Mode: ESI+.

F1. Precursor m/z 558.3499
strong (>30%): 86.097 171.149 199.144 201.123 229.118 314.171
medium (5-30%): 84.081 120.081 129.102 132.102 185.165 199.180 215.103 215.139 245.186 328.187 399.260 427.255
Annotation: Ion C26H48N5O8+, likely [M+H]+ of C26H47N5O8; structure open. Estimated probability 0.98. Observed at 306 s.
Peaks: m/z 427.255 C20H35N4O6+; m/z 399.260 C19H35N4O5+; m/z 328.187 C15H26N3O5+; m/z 314.171 C14H24N3O5+; m/z 245.186 C12H25N2O3+; m/z 229.118 C10H17N2O4+; m/z 215.139 C10H19N2O3+; m/z 215.103 C9H15N2O4+; m/z 201.123 C9H17N2O3+; m/z 199.180 C11H23N2O+; m/z 199.144 C10H19N2O2+; m/z 185.165 C10H21N2O+; m/z 171.149 C9H19N2O+; m/z 132.102 C6H14NO2+; m/z 129.102 C6H13N2O+; m/z 120.081 C8H10N+; m/z 86.097 C5H12N+; m/z 84.081 C5H10N+

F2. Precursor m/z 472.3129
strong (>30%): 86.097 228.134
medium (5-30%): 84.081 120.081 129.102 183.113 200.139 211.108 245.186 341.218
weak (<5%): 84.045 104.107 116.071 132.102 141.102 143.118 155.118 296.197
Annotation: Ion C22H42N5O6+, likely [M+H]+ of C22H41N5O6; structure open. Estimated probability 0.96. Observed at 308 s.
Peaks: m/z 341.218 C16H29N4O4+; m/z 296.197 C15H26N3O3+; m/z 245.186 C12H25N2O3+; m/z 228.134 C10H18N3O3+; m/z 211.108 C10H15N2O3+; m/z 200.139 C9H18N3O2+; m/z 183.113 C9H15N2O2+; m/z 155.118 C8H15N2O+; m/z 143.118 C7H15N2O+; m/z 141.102 C7H13N2O+; m/z 132.102 C6H14NO2+; m/z 129.102 C6H13N2O+; m/z 120.081 C8H10N+; m/z 116.071 C5H10NO2+; m/z 86.097 C5H12N+; m/z 84.081 C5H10N+

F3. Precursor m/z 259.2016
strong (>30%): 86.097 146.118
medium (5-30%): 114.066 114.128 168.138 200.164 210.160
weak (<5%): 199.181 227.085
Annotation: Ion C13H27N2O3+, likely [M+H]+ of C13H26N2O3; structure open. Class: Carboxylic acids and derivatives. Estimated probability 0.97. Observed at 299 s.
Peaks: m/z 200.164 C11H22NO2+ (loss of C2H5NO); m/z 168.138 C10H18NO+ (loss of C3H9NO2); m/z 146.118 C7H16NO2+; m/z 114.128 C7H16N+; m/z 86.097 C5H12N+

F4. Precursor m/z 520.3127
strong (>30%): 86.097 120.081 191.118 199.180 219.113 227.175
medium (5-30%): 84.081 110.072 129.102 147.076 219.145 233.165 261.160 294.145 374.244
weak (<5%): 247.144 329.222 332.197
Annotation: Ion C26H42N5O6+, likely [M+H]+ of C26H41N5O6; structure open. Class: Polypeptides. Estimated probability 1.00. Observed at 289 s.
Peaks: m/z 374.244 C21H32N3O3+; m/z 332.197 C18H26N3O3+; m/z 329.222 C20H29N2O2+; m/z 294.145 C14H20N3O4+; m/z 261.160 C15H21N2O2+; m/z 247.144 C14H19N2O2+; m/z 233.165 C14H21N2O+; m/z 227.175 C12H23N2O2+; m/z 219.145 C8H19N4O3+; m/z 219.113 C12H15N2O2+; m/z 199.180 C11H23N2O+; m/z 191.118 C11H15N2O+; m/z 147.076 C5H11N2O3+; m/z 129.102 C6H13N2O+; m/z 120.081 C8H10N+; m/z 110.072 C5H8N3+; m/z 86.097 C5H12N+; m/z 84.081 C5H10N+

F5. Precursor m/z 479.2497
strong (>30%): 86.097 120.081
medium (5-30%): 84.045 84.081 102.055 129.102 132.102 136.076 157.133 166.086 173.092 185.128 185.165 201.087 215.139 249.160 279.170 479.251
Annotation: Ion C23H35N4O7+, likely [M+H]+ of C23H34N4O7; structure open. Estimated probability 0.96. Observed at 284 s.
Peaks: m/z 479.251 precursor; m/z 279.170 C15H23N2O3+; m/z 249.160 C14H21N2O2+; m/z 215.139 C10H19N2O3+; m/z 201.087 C8H13N2O4+; m/z 185.165 C10H21N2O+; m/z 185.128 C9H17N2O2+; m/z 173.092 C7H13N2O3+; m/z 166.086 C9H12NO2+; m/z 157.133 C8H17N2O+; m/z 136.076 C8H10NO+; m/z 132.102 C6H14NO2+; m/z 129.102 C6H13N2O+; m/z 120.081 C8H10N+; m/z 102.055 C4H8NO2+; m/z 86.097 C5H12N+; m/z 84.081 C5H10N+; m/z 84.045 C4H6NO+

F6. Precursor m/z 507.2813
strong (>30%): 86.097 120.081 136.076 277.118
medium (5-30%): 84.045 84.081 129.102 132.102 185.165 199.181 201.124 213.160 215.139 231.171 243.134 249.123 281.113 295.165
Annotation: Ion C25H39N4O7+, likely [M+H]+ of C25H38N4O7; structure open. Estimated probability 0.96. Observed at 304 s.
Peaks: m/z 295.165 C15H23N2O4+; m/z 281.113 C13H17N2O5+; m/z 277.118 C14H17N2O4+; m/z 249.123 C13H17N2O3+; m/z 243.134 C11H19N2O4+; m/z 231.171 C11H23N2O3+; m/z 215.139 C10H19N2O3+; m/z 213.160 C11H21N2O2+; m/z 201.124 C9H17N2O3+; m/z 199.181 C11H23N2O+; m/z 185.165 C10H21N2O+; m/z 136.076 C8H10NO+; m/z 132.102 C6H14NO2+; m/z 129.102 C6H13N2O+; m/z 120.081 C8H10N+; m/z 86.097 C5H12N+; m/z 84.081 C5H10N+; m/z 84.045 C4H6NO+

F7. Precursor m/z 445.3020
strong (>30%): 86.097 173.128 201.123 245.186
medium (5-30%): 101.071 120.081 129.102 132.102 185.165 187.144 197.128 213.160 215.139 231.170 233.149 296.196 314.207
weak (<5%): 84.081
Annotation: Ion C21H41N4O6+, likely [M+H]+ of C21H40N4O6; structure open. Estimated probability 0.98. Observed at 281 s.
Peaks: m/z 245.186 C12H25N2O3+; m/z 233.149 C10H21N2O4+; m/z 231.170 C11H23N2O3+; m/z 215.139 C10H19N2O3+; m/z 213.160 C11H21N2O2+; m/z 201.123 C9H17N2O3+; m/z 197.128 C10H17N2O2+; m/z 187.144 C9H19N2O2+; m/z 185.165 C10H21N2O+; m/z 173.128 C8H17N2O2+; m/z 132.102 C6H14NO2+; m/z 129.102 C6H13N2O+; m/z 120.081 C8H10N+; m/z 101.071 C4H9N2O+; m/z 86.097 C5H12N+; m/z 84.081 C5H10N+

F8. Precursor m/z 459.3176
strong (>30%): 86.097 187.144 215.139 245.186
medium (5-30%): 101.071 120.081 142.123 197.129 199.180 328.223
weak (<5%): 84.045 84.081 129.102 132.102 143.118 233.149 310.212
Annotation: Ion C22H43N4O6+, likely [M+H]+ of C22H42N4O6; structure open. Estimated probability 1.00. Observed at 308 s.
Peaks: m/z 328.223 C16H30N3O4+; m/z 245.186 C12H25N2O3+; m/z 215.139 C10H19N2O3+; m/z 199.180 C11H23N2O+; m/z 197.129 C10H17N2O2+; m/z 187.144 C9H19N2O2+; m/z 143.118 C7H15N2O+; m/z 142.123 C8H16NO+; m/z 132.102 C6H14NO2+; m/z 120.081 C8H10N+; m/z 101.071 C4H9N2O+; m/z 86.097 C5H12N+; m/z 84.045 C4H6NO+

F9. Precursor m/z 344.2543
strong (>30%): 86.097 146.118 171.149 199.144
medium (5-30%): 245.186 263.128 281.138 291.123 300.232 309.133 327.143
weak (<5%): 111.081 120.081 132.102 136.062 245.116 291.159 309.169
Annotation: Ion C17H34N3O4+, likely [M+H]+ of C17H33N3O4; structure open. Class: Polypeptides. Estimated probability 0.94. Observed at 305 s.
Peaks: m/z 245.186 C12H25N2O3+ (loss of C5H9NO); m/z 199.144 C10H19N2O2+; m/z 171.149 C9H19N2O+; m/z 146.118 C7H16NO2+; m/z 132.102 C6H14NO2+; m/z 120.081 C8H10N+; m/z 111.081 C7H11O+; m/z 86.097 C5H12N+

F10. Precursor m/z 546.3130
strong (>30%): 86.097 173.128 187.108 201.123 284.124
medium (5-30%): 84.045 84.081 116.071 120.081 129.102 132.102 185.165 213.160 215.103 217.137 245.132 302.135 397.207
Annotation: Ion C24H44N5O9+, likely [M+H]+ of C24H43N5O9; structure open. Class: Carboxylic acids and derivatives. Estimated probability 1.00. Observed at 296 s.
Peaks: m/z 397.207 C18H29N4O6+; m/z 302.135 C12H20N3O6+; m/z 284.124 C12H18N3O5+; m/z 245.132 C19H17+; m/z 215.103 C9H15N2O4+; m/z 213.160 C11H21N2O2+; m/z 201.123 C9H17N2O3+; m/z 187.108 C8H15N2O3+; m/z 185.165 C10H21N2O+; m/z 173.128 C8H17N2O2+; m/z 132.102 C6H14NO2+; m/z 129.102 C6H13N2O+; m/z 120.081 C8H10N+; m/z 116.071 C5H10NO2+; m/z 86.097 C5H12N+; m/z 84.081 C5H10N+; m/z 84.045 C4H6NO+

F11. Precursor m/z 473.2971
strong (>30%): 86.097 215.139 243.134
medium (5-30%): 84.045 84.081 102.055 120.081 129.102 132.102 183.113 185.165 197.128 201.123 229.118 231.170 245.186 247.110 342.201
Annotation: Ion C22H41N4O7+, likely [M+H]+ of C22H40N4O7; structure open. Estimated probability 0.96. Observed at 281 s.
Peaks: m/z 245.186 C12H25N2O3+; m/z 243.134 C11H19N2O4+; m/z 231.170 C11H23N2O3+; m/z 229.118 C10H17N2O4+; m/z 215.139 C10H19N2O3+; m/z 201.123 C9H17N2O3+; m/z 197.128 C10H17N2O2+; m/z 185.165 C10H21N2O+; m/z 183.113 C9H15N2O2+; m/z 132.102 C6H14NO2+; m/z 129.102 C6H13N2O+; m/z 120.081 C8H10N+; m/z 102.055 C4H8NO2+; m/z 86.097 C5H12N+; m/z 84.081 C5H10N+; m/z 84.045 C4H6NO+

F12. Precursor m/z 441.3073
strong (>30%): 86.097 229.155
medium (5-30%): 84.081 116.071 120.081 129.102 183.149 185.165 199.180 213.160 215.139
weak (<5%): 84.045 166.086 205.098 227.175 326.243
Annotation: Ion C22H41N4O5+, likely [M+H]+ of C22H40N4O5; structure open. Estimated probability 0.98. Observed at 279 s.
Peaks: m/z 229.155 C11H21N2O3+; m/z 227.175 C12H23N2O2+; m/z 215.139 C10H19N2O3+; m/z 213.160 C11H21N2O2+; m/z 205.098 C11H13N2O2+; m/z 199.180 C11H23N2O+; m/z 185.165 C10H21N2O+; m/z 183.149 C10H19N2O+; m/z 129.102 C6H13N2O+; m/z 120.081 C8H10N+; m/z 116.071 C5H10NO2+; m/z 86.097 C5H12N+; m/z 84.081 C5H10N+

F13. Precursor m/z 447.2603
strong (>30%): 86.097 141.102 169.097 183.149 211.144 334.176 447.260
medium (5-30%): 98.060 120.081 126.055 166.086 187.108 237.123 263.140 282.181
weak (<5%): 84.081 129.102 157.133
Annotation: Ion C23H35N4O5+, likely [M+H]+ of C23H34N4O5; structure open. Class: Polypeptides. Estimated probability 0.96. Observed at 285 s.
Peaks: m/z 447.260 precursor; m/z 334.176 C17H24N3O4+; m/z 282.181 C14H24N3O3+; m/z 237.123 C12H17N2O3+; m/z 211.144 C11H19N2O2+; m/z 187.108 C8H15N2O3+; m/z 183.149 C10H19N2O+; m/z 169.097 C8H13N2O2+; m/z 166.086 C9H12NO2+; m/z 157.133 C8H17N2O+; m/z 141.102 C7H13N2O+; m/z 129.102 C6H13N2O+; m/z 126.055 C6H8NO2+; m/z 120.081 C8H10N+; m/z 98.060 C5H8NO+; m/z 86.097 C5H12N+; m/z 84.081 C5H10N+
Ranked candidates for C23H34N4O5 [M+H]+: CC(C)CC(N)C(=O)N1CCCC1C(=O)NC(C)C(=O)NC(Cc1ccccc1)C(=O)O (in silico) (6%); CCC(C)C(N)C(=O)N1CCCC1C(=O)NC(C)C(=O)NC(Cc1ccccc1)C(=O)O (in silico) (4%); not listed (90%)

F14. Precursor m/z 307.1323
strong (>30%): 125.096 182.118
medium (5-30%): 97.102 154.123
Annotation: Ion C12H23N2O5S+, likely [M+H]+ of C12H22N2O5S; structure open. Class: Carboxylic acids and derivatives. Estimated probability 0.98. Observed at 309 s.
Peaks: m/z 182.118 C10H16NO2+; m/z 154.123 C9H16NO+; m/z 125.096 C8H13O+; m/z 97.102 C7H13+
Ranked candidates for C12H22N2O5S [M+H]+: CCCCCC=CC(=O)NCC(=O)NCCS(=O)(=O)O (in silico) (18%); not listed (82%)

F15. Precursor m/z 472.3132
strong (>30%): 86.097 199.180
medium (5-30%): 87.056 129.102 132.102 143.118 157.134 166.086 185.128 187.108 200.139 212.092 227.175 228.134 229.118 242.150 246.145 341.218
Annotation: Ion C22H42N5O6+, likely [M+H]+ of C22H41N5O6; structure open. Estimated probability 0.95. Observed at 287 s.
Peaks: m/z 341.218 C16H29N4O4+; m/z 246.145 C10H20N3O4+; m/z 242.150 C11H20N3O3+; m/z 229.118 C10H17N2O4+; m/z 228.134 C10H18N3O3+; m/z 227.175 C12H23N2O2+; m/z 212.092 C10H14NO4+; m/z 200.139 C9H18N3O2+; m/z 199.180 C11H23N2O+; m/z 187.108 C8H15N2O3+; m/z 185.128 C9H17N2O2+; m/z 166.086 C9H12NO2+; m/z 157.134 C8H17N2O+; m/z 143.118 C7H15N2O+; m/z 132.102 C6H14NO2+; m/z 129.102 C6H13N2O+; m/z 87.056 C3H7N2O+; m/z 86.097 C5H12N+

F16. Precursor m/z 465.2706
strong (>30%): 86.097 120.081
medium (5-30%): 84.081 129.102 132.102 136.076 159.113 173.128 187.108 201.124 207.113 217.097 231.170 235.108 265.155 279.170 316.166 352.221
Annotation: Ion C23H37N4O6+, likely [M+H]+ of C23H36N4O6; structure open. Class: Polypeptides. Estimated probability 0.97. Observed at 303 s.
Peaks: m/z 316.166 C17H22N3O3+; m/z 279.170 C15H23N2O3+; m/z 265.155 C14H21N2O3+; m/z 235.108 C12H15N2O3+; m/z 231.170 C11H23N2O3+; m/z 217.097 C12H13N2O2+; m/z 207.113 C11H15N2O2+; m/z 201.124 C9H17N2O3+; m/z 187.108 C8H15N2O3+; m/z 173.128 C8H17N2O2+; m/z 159.113 C7H15N2O2+; m/z 136.076 C8H10NO+; m/z 132.102 C6H14NO2+; m/z 129.102 C6H13N2O+; m/z 120.081 C8H10N+; m/z 86.097 C5H12N+; m/z 84.081 C5H10N+

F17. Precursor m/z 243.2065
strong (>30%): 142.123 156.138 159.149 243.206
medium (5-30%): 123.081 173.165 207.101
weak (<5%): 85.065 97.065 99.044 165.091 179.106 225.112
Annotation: Ion C13H27N2O2+, likely [M+H]+ of C13H26N2O2; structure open. Estimated probability 0.99. Observed at 295 s.
Peaks: m/z 243.206 precursor; m/z 173.165 C9H21N2O+ (loss of C4H6O); m/z 159.149 C8H19N2O+ (loss of C5H8O); m/z 156.138 C9H18NO+ (loss of C4H9NO); m/z 142.123 C8H16NO+; m/z 123.081 C8H11O+; m/z 85.065 C5H9O+
Ranked candidates for C13H26N2O2 [M+H]+: N-[4-(butanoylamino)butyl]-3-methylbutanamide, CCCC(=O)NCCCCNC(=O)CC(C)C (28%); CCCCC(=O)NCCCCNC(=O)CCC (in silico) (3%); not listed (69%)

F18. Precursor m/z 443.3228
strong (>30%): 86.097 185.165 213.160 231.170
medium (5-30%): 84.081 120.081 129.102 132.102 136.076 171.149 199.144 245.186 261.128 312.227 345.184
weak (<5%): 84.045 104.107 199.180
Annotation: Ion C22H43N4O5+, likely [M+H]+ of C22H42N4O5; structure open. Estimated probability 0.98. Observed at 305 s.
Peaks: m/z 245.186 C12H25N2O3+; m/z 231.170 C11H23N2O3+; m/z 213.160 C11H21N2O2+; m/z 199.144 C10H19N2O2+; m/z 185.165 C10H21N2O+; m/z 171.149 C9H19N2O+; m/z 136.076 C8H10NO+; m/z 132.102 C6H14NO2+; m/z 129.102 C6H13N2O+; m/z 120.081 C8H10N+; m/z 104.107 C5H14NO+; m/z 86.097 C5H12N+; m/z 84.081 C5H10N+

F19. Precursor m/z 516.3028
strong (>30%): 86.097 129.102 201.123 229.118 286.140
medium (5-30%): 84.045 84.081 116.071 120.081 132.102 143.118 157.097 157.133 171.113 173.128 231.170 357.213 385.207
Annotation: Ion C23H42N5O8+, likely [M+H]+ of C23H41N5O8; structure open. Estimated probability 0.99. Observed at 286 s.
Peaks: m/z 357.213 C16H29N4O5+; m/z 286.140 C12H20N3O5+; m/z 231.170 C11H23N2O3+; m/z 229.118 C10H17N2O4+; m/z 201.123 C9H17N2O3+; m/z 173.128 C8H17N2O2+; m/z 171.113 C8H15N2O2+; m/z 157.133 C8H17N2O+; m/z 157.097 C7H13N2O2+; m/z 143.118 C7H15N2O+; m/z 132.102 C6H14NO2+; m/z 129.102 C6H13N2O+; m/z 120.081 C8H10N+; m/z 116.071 C5H10NO2+; m/z 86.097 C5H12N+; m/z 84.081 C5H10N+; m/z 84.045 C4H6NO+

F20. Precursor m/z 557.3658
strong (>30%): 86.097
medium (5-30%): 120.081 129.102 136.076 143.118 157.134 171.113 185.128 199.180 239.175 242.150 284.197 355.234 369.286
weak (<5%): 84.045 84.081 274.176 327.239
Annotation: Ion C26H49N6O7+, likely [M+H]+ of C26H48N6O7; structure open. Estimated probability 0.94. Observed at 281 s.
Peaks: m/z 369.286 C19H37N4O3+; m/z 355.234 C17H31N4O4+; m/z 284.197 C14H26N3O3+; m/z 274.176 C12H24N3O4+; m/z 242.150 C11H20N3O3+; m/z 239.175 C13H23N2O2+; m/z 199.180 C11H23N2O+; m/z 185.128 C9H17N2O2+; m/z 171.113 C8H15N2O2+; m/z 157.134 C8H17N2O+; m/z 143.118 C7H15N2O+; m/z 136.076 C8H10NO+; m/z 129.102 C6H13N2O+; m/z 120.081 C8H10N+; m/z 86.097 C5H12N+; m/z 84.081 C5H10N+

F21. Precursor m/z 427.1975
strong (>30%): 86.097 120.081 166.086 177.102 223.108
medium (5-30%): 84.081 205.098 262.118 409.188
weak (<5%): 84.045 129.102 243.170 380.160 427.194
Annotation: Ion C22H27N4O5+, likely [M+H]+ of C22H26N4O5; structure open. Class: Carboxylic acids and derivatives. Estimated probability 0.98. Observed at 300 s.
Peaks: m/z 427.194 precursor; m/z 409.188 C22H25N4O4+ (loss of H2O); m/z 262.118 C13H16N3O3+; m/z 223.108 C11H15N2O3+; m/z 205.098 C11H13N2O2+; m/z 177.102 C10H13N2O+; m/z 166.086 C9H12NO2+; m/z 129.102 C6H13N2O+; m/z 120.081 C8H10N+; m/z 86.097 C5H12N+; m/z 84.081 C5H10N+
Ranked candidates for C22H26N4O5 [M+H]+: PheGlyGlyPhe, NC(Cc1ccccc1)C(=O)NCC(=O)NCC(=O)NC(Cc1ccccc1)C(=O)O (12%); NCC(=O)NC(Cc1ccccc1)C(=O)NCC(=O)NC(Cc1ccccc1)C(=O)O (in silico) (9%); NC(Cc1ccccc1)C(=O)NCC(=O)NC(Cc1ccccc1)C(=O)NCC(=O)O (3%); NCC(=O)NC(Cc1ccccc1)C(=O)OC(=O)C(Cc1ccccc1)NC(=O)CN (in silico) (3%); not listed (73%)

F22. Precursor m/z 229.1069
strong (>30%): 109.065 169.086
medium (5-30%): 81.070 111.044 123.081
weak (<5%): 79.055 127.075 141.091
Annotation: Ion C11H17O5+, likely [M+H]+ of C11H16O5; structure open. Estimated probability 0.95. Observed at 301 s.
Peaks: m/z 169.086 C9H13O3+ (loss of C2H4O2); m/z 141.091 C8H13O2+ (loss of C3H4O3); m/z 127.075 C7H11O2+; m/z 123.081 C8H11O+; m/z 111.044 C6H7O2+; m/z 109.065 C7H9O+; m/z 81.070 C6H9+; m/z 79.055 C6H7+

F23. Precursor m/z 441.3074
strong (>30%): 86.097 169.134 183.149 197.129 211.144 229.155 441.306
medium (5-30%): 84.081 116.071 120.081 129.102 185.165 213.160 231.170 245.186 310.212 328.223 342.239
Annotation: Ion C22H41N4O5+, likely [M+H]+ of C22H40N4O5; structure open. Estimated probability 0.99. Observed at 300 s.
Peaks: m/z 441.306 precursor; m/z 342.239 C17H32N3O4+ (loss of C5H9NO); m/z 328.223 C16H30N3O4+; m/z 310.212 C16H28N3O3+; m/z 245.186 C12H25N2O3+; m/z 231.170 C11H23N2O3+; m/z 229.155 C11H21N2O3+; m/z 213.160 C11H21N2O2+; m/z 211.144 C11H19N2O2+; m/z 197.129 C10H17N2O2+; m/z 185.165 C10H21N2O+; m/z 183.149 C10H19N2O+; m/z 169.134 C9H17N2O+; m/z 129.102 C6H13N2O+; m/z 120.081 C8H10N+; m/z 116.071 C5H10NO2+; m/z 86.097 C5H12N+; m/z 84.081 C5H10N+

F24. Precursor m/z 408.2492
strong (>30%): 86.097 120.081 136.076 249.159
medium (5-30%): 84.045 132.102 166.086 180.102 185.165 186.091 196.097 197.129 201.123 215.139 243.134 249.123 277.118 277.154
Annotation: Ion C21H34N3O5+, likely [M+H]+ of C21H33N3O5; structure open. Class: Polypeptides. Estimated probability 0.98. Observed at 291 s.
Peaks: m/z 277.118 C14H17N2O4+; m/z 249.159 C14H21N2O2+; m/z 249.123 C13H17N2O3+; m/z 243.134 C11H19N2O4+; m/z 215.139 C10H19N2O3+; m/z 201.123 C9H17N2O3+; m/z 197.129 C10H17N2O2+; m/z 196.097 C10H14NO3+; m/z 186.091 C12H12NO+; m/z 185.165 C10H21N2O+; m/z 180.102 C10H14NO2+; m/z 166.086 C9H12NO2+; m/z 136.076 C8H10NO+; m/z 132.102 C6H14NO2+; m/z 120.081 C8H10N+; m/z 86.097 C5H12N+; m/z 84.045 C4H6NO+

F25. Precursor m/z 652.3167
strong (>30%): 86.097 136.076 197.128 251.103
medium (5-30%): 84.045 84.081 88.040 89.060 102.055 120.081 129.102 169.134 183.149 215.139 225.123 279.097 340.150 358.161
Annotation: Ion C30H46N5O11+, likely [M+H]+ of C30H45N5O11; structure open. Class: Polypeptides. Estimated probability 0.99. Observed at 293 s.
Peaks: m/z 358.161 C15H24N3O7+; m/z 340.150 C15H22N3O6+; m/z 279.097 C13H15N2O5+; m/z 251.103 C12H15N2O4+; m/z 225.123 C11H17N2O3+; m/z 215.139 C10H19N2O3+; m/z 197.128 C10H17N2O2+; m/z 183.149 C10H19N2O+; m/z 169.134 C9H17N2O+; m/z 136.076 C8H10NO+; m/z 129.102 C6H13N2O+; m/z 120.081 C8H10N+; m/z 102.055 C4H8NO2+; m/z 89.060 C4H9O2+; m/z 88.040 C3H6NO2+; m/z 86.097 C5H12N+; m/z 84.081 C5H10N+; m/z 84.045 C4H6NO+

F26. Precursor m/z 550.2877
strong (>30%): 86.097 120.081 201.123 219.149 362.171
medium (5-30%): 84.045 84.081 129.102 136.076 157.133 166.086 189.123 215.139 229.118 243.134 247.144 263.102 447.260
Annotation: Ion C26H40N5O8+, likely [M+H]+ of C26H39N5O8; structure open. Class: Polypeptides. Estimated probability 0.94. Observed at 278 s.
Peaks: m/z 447.260 C23H35N4O5+; m/z 362.171 C18H24N3O5+; m/z 263.102 C13H15N2O4+; m/z 247.144 C14H19N2O2+; m/z 243.134 C11H19N2O4+; m/z 229.118 C10H17N2O4+; m/z 219.149 C13H19N2O+; m/z 215.139 C10H19N2O3+; m/z 201.123 C9H17N2O3+; m/z 189.123 C8H17N2O3+; m/z 166.086 C9H12NO2+; m/z 157.133 C8H17N2O+; m/z 136.076 C8H10NO+; m/z 129.102 C6H13N2O+; m/z 120.081 C8H10N+; m/z 86.097 C5H12N+; m/z 84.081 C5H10N+; m/z 84.045 C4H6NO+

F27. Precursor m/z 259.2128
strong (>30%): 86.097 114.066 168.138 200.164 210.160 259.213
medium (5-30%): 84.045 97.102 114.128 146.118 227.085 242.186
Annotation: Ion C12H27N4O2+, likely [M+H]+ of C12H26N4O2; structure open. Class: Carboxylic acids and derivatives. Estimated probability 0.83. Observed at 302 s.
Peaks: m/z 259.213 precursor; m/z 242.186 C12H24N3O2+ (loss of NH3); m/z 210.160 C11H20N3O+ (loss of CH7NO); m/z 200.164 C11H22NO2+ (loss of CH5N3); m/z 168.138 C10H18NO+ (loss of C2H9N3O); m/z 146.118 C7H16NO2+; m/z 114.128 C7H16N+; m/z 114.066 C4H8N3O+; m/z 97.102 C7H13+; m/z 86.097 C5H12N+; m/z 84.045 C4H6NO+

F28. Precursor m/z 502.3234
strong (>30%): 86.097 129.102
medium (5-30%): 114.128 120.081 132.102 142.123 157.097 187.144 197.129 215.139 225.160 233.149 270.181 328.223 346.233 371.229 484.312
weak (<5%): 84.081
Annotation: Ion C23H44N5O7+, likely [M+H]+ of C23H43N5O7; structure open. Class: Carboxylic acids and derivatives. Estimated probability 0.93. Observed at 302 s.
Peaks: m/z 484.312 C23H42N5O6+ (loss of H2O); m/z 371.229 C17H31N4O5+; m/z 346.233 C16H32N3O5+; m/z 328.223 C16H30N3O4+; m/z 270.181 C13H24N3O3+; m/z 233.149 C10H21N2O4+; m/z 225.160 C12H21N2O2+; m/z 215.139 C10H19N2O3+; m/z 197.129 C10H17N2O2+; m/z 187.144 C9H19N2O2+; m/z 157.097 C7H13N2O2+; m/z 142.123 C8H16NO+; m/z 132.102 C6H14NO2+; m/z 129.102 C6H13N2O+; m/z 120.081 C8H10N+; m/z 114.128 C7H16N+; m/z 86.097 C5H12N+; m/z 84.081 C5H10N+

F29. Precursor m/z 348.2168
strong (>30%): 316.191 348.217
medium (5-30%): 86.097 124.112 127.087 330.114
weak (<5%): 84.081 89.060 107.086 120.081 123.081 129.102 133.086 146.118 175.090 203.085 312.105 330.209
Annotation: Best ion formula, uncertain: C20H30NO4+. Estimated probability 0.81. Observed at 290 s.
Peaks: m/z 348.217 precursor; m/z 316.191 C19H26NO3+ (loss of CH4O); m/z 146.118 C7H16NO2+; m/z 124.112 C8H14N+; m/z 120.081 C8H10N+; m/z 86.097 C5H12N+; m/z 84.081 C5H10N+

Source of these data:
Source given for the study: environmental samples
Instrument: Q Exactive
Material: seawater dissolved organic matter
Extract: PPL solid-phase extraction
Data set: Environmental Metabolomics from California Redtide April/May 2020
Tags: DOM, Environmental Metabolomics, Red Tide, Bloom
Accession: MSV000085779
